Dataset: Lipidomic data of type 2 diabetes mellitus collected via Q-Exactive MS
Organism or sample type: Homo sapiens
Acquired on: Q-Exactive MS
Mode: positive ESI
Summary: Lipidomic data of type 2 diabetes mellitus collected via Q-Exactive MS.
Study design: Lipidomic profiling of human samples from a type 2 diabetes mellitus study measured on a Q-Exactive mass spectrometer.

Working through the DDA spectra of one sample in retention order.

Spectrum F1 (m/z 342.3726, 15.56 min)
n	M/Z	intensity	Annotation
1	57.071	10	C4H9+
2	58.066	83	C3H8N+
3	67.055	9	C5H7+
4	69.070	9	C5H9+
5	70.074	7
6	71.086	10	C5H11+
7	92.019	41
8	92.026	13
9	95.086	7	C7H11+
10	100.112	10	C6H14N+
11	144.892	8
12	240.230	28
13	282.315	137
14	283.321	9
15	296.329	8
16	310.347	157	C21H44N+ (CH4O lost)
17	311.351	10
18	342.373	999	C22H48NO+ (precursor)
Result: Composition C22H48NO+; not identified further.

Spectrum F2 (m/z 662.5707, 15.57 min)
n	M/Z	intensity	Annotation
1	57.071	244	C4H9+
2	67.055	740	C5H7+
3	69.071	478	C5H9+
4	81.070	999	C6H9+
5	83.086	370	C6H11+
6	93.070	289	C7H9+
7	95.086	962	C7H11+
8	109.101	537	C8H13+
9	121.101	248	C9H13+
10	327.078	263
11	337.273	896
12	365.304	770
13	383.140	329
14	439.203	328
15	495.266	598
16	607.390	304
17	627.534	601
18	645.542	263
Result: Composition C41H76NO5+; not identified further. Class: Glycerolipids.

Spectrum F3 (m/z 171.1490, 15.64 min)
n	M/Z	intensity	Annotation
1	55.055	44	C4H7+
2	70.066	73	C4H8N+
3	72.045	561	C3H6NO+ (C6H13N lost)
4	83.086	136	C6H11+ (C3H8N2O lost)
5	84.081	33	C5H10N+ (C4H9NO lost)
6	89.071	773	C3H9N2O+ (C6H10 lost)
7	92.019	44
8	92.025	36
9	110.097	38	C7H12N+ (C2H7NO lost)
10	111.092	130	C6H11N2+ (C3H8O lost)
11	112.112	45	C7H14N+ (C2H5NO lost)
12	171.149	999	C9H19N2O+ (precursor)
Result: Ion C9H19N2O+, likely [M+H]+ of C9H18N2O; structure open.
Chance of each structure for C9H18N2O [M+H]+: 3-Cyclohexyl-1,1-dimethylurea, CN(C)C(=O)NC1CCCCC1, p=0.28 | not listed, p=0.72

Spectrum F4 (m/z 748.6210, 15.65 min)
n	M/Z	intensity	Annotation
1	86.097	159	C5H12N+
2	125.000	90	C2H6O4P+
3	184.073	999	C5H15NO4P+
4	748.621	102	C42H87NO7P+ (precursor)
Result: [M+H]+ of PC O-34:0, C42H86NO7P (rule-based lipid annotation).

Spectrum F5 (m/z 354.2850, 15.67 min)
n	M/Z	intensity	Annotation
1	59.050	241	C3H7O+
2	87.045	121	C4H7O2+
3	103.076	999	C5H11O2+
4	175.133	71	C9H19O3+
Result: Ion C17H40NO6+, likely [M+NH4]+ of C17H36O6; structure open. Class: Organooxygen compounds.
Chance of each structure for C17H36O6 [M+NH4]+: CCCCOCCOCCOCOCCOCCOCCCC, p=0.42 | not listed, p=0.58
